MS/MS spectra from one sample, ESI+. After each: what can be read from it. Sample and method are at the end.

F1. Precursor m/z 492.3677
tall (above 50% of base peak)	474.3585 [C29H48NO4+ (H2O lost)]
medium (10-50%)	128.0709 [C6H10NO2+], 180.1021 [C10H14NO2+], 475.3613
short (below 10%)	327.7163
Assignment: C29H50NO5+; most likely C29H49NO5 as [M+H]+. No structure assigned. Confidence 0.89. RT = 223 s

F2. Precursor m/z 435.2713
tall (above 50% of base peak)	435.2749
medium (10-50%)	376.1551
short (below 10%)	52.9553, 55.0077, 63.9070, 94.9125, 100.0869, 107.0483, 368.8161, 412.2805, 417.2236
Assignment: Not annotated. RT = 224 s

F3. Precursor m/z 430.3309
tall (above 50% of base peak)	430.3312 [precursor]
medium (10-50%)	128.0705 [C6H10NO2+]
short (below 10%)	81.0335 [C5H5O+], 81.0697 [C6H9+], 82.0650 [C5H8N+], 95.0853 [C7H11+], 100.0756 [C5H10NO+], 107.0852 [C8H11+], 121.1009 [C9H13+], 135.0804 [C9H11O+], 140.1069 [C8H14NO+], 147.1165 [C11H15+], 156.1016 [C8H14NO2+], 159.1167 [C12H15+], 161.1322 [C12H17+], 255.2105 [C19H27+], 273.2204 [C19H29O+], 383.2957, 412.3199 [C27H42NO2+ (H2O lost)]
Assignment: The ion is C27H44NO3+. Likely class: Steroids and steroid derivatives. Confidence 1.00. RT = 226 s

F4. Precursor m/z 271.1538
tall (above 50% of base peak)	109.1011 [C8H13+], 133.1011 [C10H13+], 151.1116 [C10H15O+]
medium (10-50%)	57.0339 [C3H5O+], 67.0545 [C5H7+], 81.0701 [C6H9+], 91.0542 [C7H7+], 93.0699 [C7H9+], 105.0697 [C8H9+], 107.0856 [C8H11+], 123.1168 [C9H15+], 271.1550 [precursor]
short (below 10%)	69.0703, 72.8790, 83.0494, 83.0854 [C6H11+], 95.0854 [C7H11+], 99.0449, 111.0851, 121.0650 [C8H9O+], 127.0751 [C7H11O2+], 134.1047, 153.0698 [C12H9+], 155.0866, 165.0698, 177.0531, 183.0809 [C13H11O+ (CH12O4 lost)], 193.0654, 211.0750, 221.0594, 253.1944
Assignment: The ion is C14H23O5+. Confidence 0.99. RT = 227 s

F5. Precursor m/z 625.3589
tall (above 50% of base peak)	344.1728 [C19H24N2O4+•], 468.2490 [C26H34N3O5+]
medium (10-50%)	285.1591 [C17H21N2O2+], 301.1539 [C17H21N2O3+], 329.1497 [C18H21N2O4+], 343.1650 [C19H23N2O4+], 469.2537, 593.3330 [C33H45N4O6+ (CH4O lost)]
short (below 10%)	55.0547 [C4H7+], 83.0855 [C6H11+], 126.0914 [C7H12NO+], 180.1014 [C10H14NO2+], 205.0469, 231.1130 [C13H15N2O2+], 245.1287, 273.1598 [C16H21N2O2+], 283.1438 [C17H19N2O2+], 289.1537 [C16H21N2O3+], 302.1567, 303.1708, 345.1771, 408.2270 [C24H30N3O3+], 594.3339
Assignment: C34H49N4O7+; most likely C34H48N4O7 as [M+H]+. No structure assigned. Confidence 0.98. RT = 228 s

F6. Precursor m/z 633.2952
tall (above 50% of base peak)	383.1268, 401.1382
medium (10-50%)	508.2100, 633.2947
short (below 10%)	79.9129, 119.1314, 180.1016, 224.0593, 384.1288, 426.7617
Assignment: No confident match or formula. RT = 231 s

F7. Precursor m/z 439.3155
tall (above 50% of base peak)	84.0809 [C5H10N+], 439.3167 [precursor]
medium (10-50%)	292.2273 [C18H30NO2+], 421.3067 [C24H41N2O4+ (H2O lost)]
short (below 10%)	57.0775, 64.0909, 82.0652 [C5H8N+], 83.0856 [C6H11+], 130.0868 [C6H12NO2+], 140.0712 [C7H10NO2+], 184.9386, 280.9240, 420.4281, 435.3420
Assignment: The ion is C24H43N2O5+. Confidence 0.97. RT = 236 s

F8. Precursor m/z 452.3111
tall (above 50% of base peak)	110.0712 [C5H8N3+], 452.3137 [precursor]
medium (10-50%)	95.0601 [C5H7N2+], 156.0769 [C6H10N3O2+], 406.3065 [C23H40N3O3+ (CH2O2 lost)]
short (below 10%)	76.9243, 81.0700, 112.0868 [C5H10N3+], 335.1804, 407.3082
Assignment: C24H42N3O5+; most likely C24H41N3O5 as [M+H]+. No structure assigned. Likely class: Carboxylic acids and derivatives. Confidence 0.94. RT = 239 s.
Possible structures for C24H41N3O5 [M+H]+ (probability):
  0.12 O=C(O)CCCCCCCCCCCCCCCCC(=O)NC(Cc1cnc[nH]1)C(=O)O (in silico)
  0.04 O=C(CCCCCCCC1OC1CCCCCCCCO)NC(Cc1cnc[nH]1)C(=O)O (in silico)
  0.84 not listed

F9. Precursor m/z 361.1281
tall (above 50% of base peak)	329.1016 [C18H17O6+ (CH4O lost)]
medium (10-50%)	147.0436 [C9H7O2+], 179.0708 [C10H11O3+], 207.0650 [C11H11O4+], 255.1128, 269.0806 [C16H13O4+ (C3H8O3 lost)], 297.1237, 330.1054, 333.1326 [C18H21O6+ (CO lost)]
short (below 10%)	68.0636, 91.9145, 96.0174, 109.0644 [C7H9O+], 119.0852 [C9H11+], 121.1012 [C9H13+], 125.0962 [C8H13O+], 153.0548 [C8H9O3+], 175.0401, 241.0858 [C15H13O3+]
Assignment: The ion is C19H21O7+. Confidence 0.99. RT = 240 s

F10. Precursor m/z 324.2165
tall (above 50% of base peak)	324.2176 [precursor]
medium (10-50%)	109.0644 [C7H9O+], 306.2052 [C18H28NO3+ (H2O lost)]
short (below 10%)	55.0545 [C4H7+], 58.9778, 86.0959 [C5H12N+], 95.0487 [C6H7O+], 127.1117 [C8H15O+], 149.0954 [C10H13O+], 155.1064 [C9H15O2+], 162.8964, 236.1776 [C15H24O2+•], 254.7540
Assignment: The ion is C18H30NO4+. Confidence 0.98. RT = 241 s.
Possible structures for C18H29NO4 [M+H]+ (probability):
  0.31 JA-L-Ile, CCC=CCC1C(=O)CCC1CC(=O)NC(C(=O)O)C(C)CC
  0.13 Cicloprolol, CC(C)NCC(O)COc1ccc(OCCOCC2CC2)cc1
  0.05 CCCCCC(O)C=Cc1ocnc1CCCCCCC(=O)O
  0.51 not listed

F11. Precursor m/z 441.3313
tall (above 50% of base peak)	84.0809 [C5H10N+], 130.0862 [C6H12NO2+], 441.3331 [precursor]
medium (10-50%)	312.2525 [C18H34NO3+], 378.3004 [C23H40NO3+ (CH5NO2 lost)]
short (below 10%)	81.0699 [C6H9+], 83.0854 [C6H11+], 107.0854 [C8H11+], 109.1013 [C8H13+], 125.0963 [C8H13O+], 128.0708 [C6H10NO2+], 147.1148, 159.1142, 294.2430 [C18H32NO2+]
Assignment: The ion is C24H45N2O5+. Likely class: Carboxylic acids and derivatives. Confidence 0.98. RT = 241 s

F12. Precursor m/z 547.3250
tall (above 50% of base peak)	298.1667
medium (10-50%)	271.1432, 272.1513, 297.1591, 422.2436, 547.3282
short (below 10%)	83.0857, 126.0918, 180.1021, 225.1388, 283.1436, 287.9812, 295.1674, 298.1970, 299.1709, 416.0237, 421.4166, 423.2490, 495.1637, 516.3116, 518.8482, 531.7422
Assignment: Unassigned. RT = 243 s

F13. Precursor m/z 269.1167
tall (above 50% of base peak)	175.0753 [C11H11O2+ (C6H6O lost)], 269.1164 [precursor]
medium (10-50%)	57.0339 [C3H5O+], 67.0545 [C5H7+], 79.0544 [C6H7+], 81.0701 [C6H9+], 83.0857 [C6H11+], 93.0698 [C7H9+], 95.0854 [C7H11+], 107.0855 [C8H11+], 121.1011 [C9H13+], 149.1324, 159.1169, 251.1064 [C17H15O2+ (H2O lost)]
short (below 10%)	55.0547, 69.0702 [C5H9+], 91.0542 [C7H7+], 97.0648 [C6H9O+], 105.0700, 111.0802 [C7H11O+], 117.0700, 121.0649 [C8H9O+], 131.0857 [C10H11+], 133.1012 [C10H13+], 135.1168, 176.0790, 177.1274, 195.1380
Assignment: The ion is C17H17O3+. Confidence 1.00. RT = 247 s

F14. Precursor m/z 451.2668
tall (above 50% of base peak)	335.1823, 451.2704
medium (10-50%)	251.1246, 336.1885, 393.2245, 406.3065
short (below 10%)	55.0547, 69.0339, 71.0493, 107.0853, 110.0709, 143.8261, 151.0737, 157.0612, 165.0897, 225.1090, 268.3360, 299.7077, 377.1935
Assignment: Unknown. RT = 254 s

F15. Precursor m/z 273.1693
tall (above 50% of base peak)	97.1011 [C7H13+], 125.0960 [C8H13O+]
medium (10-50%)	55.0546 [C4H7+], 57.0339 [C3H5O+], 67.0545 [C5H7+], 79.0544 [C6H7+], 83.0855 [C6H11+], 93.0699 [C7H9+], 107.0854 [C8H11+], 135.0804 [C9H11O+], 153.0905 [C9H13O2+], 171.1013 [C9H15O3+], 189.1118 [C9H17O4+ (C5H8O lost)], 217.1436 [C11H21O4+ (C3H4O lost)], 273.1668 [precursor]
short (below 10%)	69.0338, 69.0701 [C5H9+], 81.0697 [C6H9+], 95.0854 [C7H11+], 105.0701, 109.1011 [C8H13+], 121.1016 [C9H13+], 139.1115, 143.1071, 144.0448, 145.1010, 171.1382 [C10H19O2+], 255.1739
Assignment: C14H25O5+; most likely C14H24O5 as [M+H]+. No structure assigned. Confidence 0.83. RT = 254 s

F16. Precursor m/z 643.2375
tall (above 50% of base peak)	167.0699 [C9H11O3+], 181.0493 [C9H9O4+], 191.0700 [C11H11O3+]
medium (10-50%)	173.0598 [C11H9O2+]
short (below 10%)	58.0275, 131.0489 [C9H7O+], 133.0297, 182.0533, 225.0750 [C11H13O5+], 233.0811 [C13H13O4+], 235.0970 [C13H15O4+], 263.0911 [C14H15O5+], 417.1554 [C22H25O8+]
Assignment: Tentative: HDPP-syringaresinol (C33H38O13, [M+H]+), COc1cc(C(=O)C(CO)Oc2c(OC)cc(C3OCC4C(c5cc(OC)c(O)c(OC)c5)OCC34)cc2OC)cc(OC)c1O, or a close isomer. RT = 254 s

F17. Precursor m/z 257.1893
tall (above 50% of base peak)	131.0853 [C10H11+], 145.1012 [C11H13+], 257.1901 [precursor]
medium (10-50%)	67.0546 [C5H7+], 81.0699 [C6H9+], 95.0854 [C7H11+], 117.0699 [C9H9+], 129.0699 [C10H9+], 143.0854 [C11H11+], 157.1011 [C12H13+], 159.1166 [C12H15+ (C6H10O lost)], 169.1012 [C13H13+ (C5H12O lost)], 171.1170 [C13H15+ (C5H10O lost)], 173.1321 [C13H17+ (C5H8O lost)], 183.1165 [C14H15+ (C4H10O lost)], 197.1326 [C15H17+ (C3H8O lost)], 239.1798 [C18H23+ (H2O lost)]
short (below 10%)	93.0702 [C7H9+], 140.0679, 147.1171 [C11H15+], 155.1647, 185.1306, 229.1952 [C17H25+ (CO lost)]
Assignment: The ion is C18H25O+. Confidence 1.00. RT = 256 s

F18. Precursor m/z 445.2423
tall (above 50% of base peak)	97.1012 [C7H13+], 109.1012 [C8H13+], 125.0959 [C8H13O+], 173.1173 [C9H17O3+], 189.1118 [C9H17O4+]
medium (10-50%)	55.0547 [C4H7+], 67.0545 [C5H7+], 83.0855 [C6H11+], 95.0853 [C7H11+], 107.0854 [C8H11+], 155.1065 [C9H15O2+], 227.1282 [C12H19O4+], 445.2416 [precursor]
short (below 10%)	64.0866, 71.0495 [C4H7O+], 91.0540 [C7H7+], 93.0697 [C7H9+], 119.0854 [C9H11+], 121.1016 [C9H13+], 124.8984, 137.0964 [C9H13O+], 156.8620, 159.1180, 252.8159, 266.9699, 312.1563, 358.2547, 399.2337, 409.8152
Assignment: C22H37O9+; most likely C22H36O9 as [M+H]+. No structure assigned. Confidence 0.70. RT = 259 s

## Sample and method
Source: Homo sapiens
MS platform: Q Exactive
Study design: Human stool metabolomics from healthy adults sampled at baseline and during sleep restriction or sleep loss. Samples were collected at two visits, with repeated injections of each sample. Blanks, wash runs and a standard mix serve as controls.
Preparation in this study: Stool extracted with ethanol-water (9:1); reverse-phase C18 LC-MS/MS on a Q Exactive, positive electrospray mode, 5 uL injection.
Treatment: baseline (normal sleep)
Material: stool
Extract: ethanol-water (9:1)
Time: visit 2
Method: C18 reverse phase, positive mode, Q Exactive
Title: ONR Primary - Stool
MassIVE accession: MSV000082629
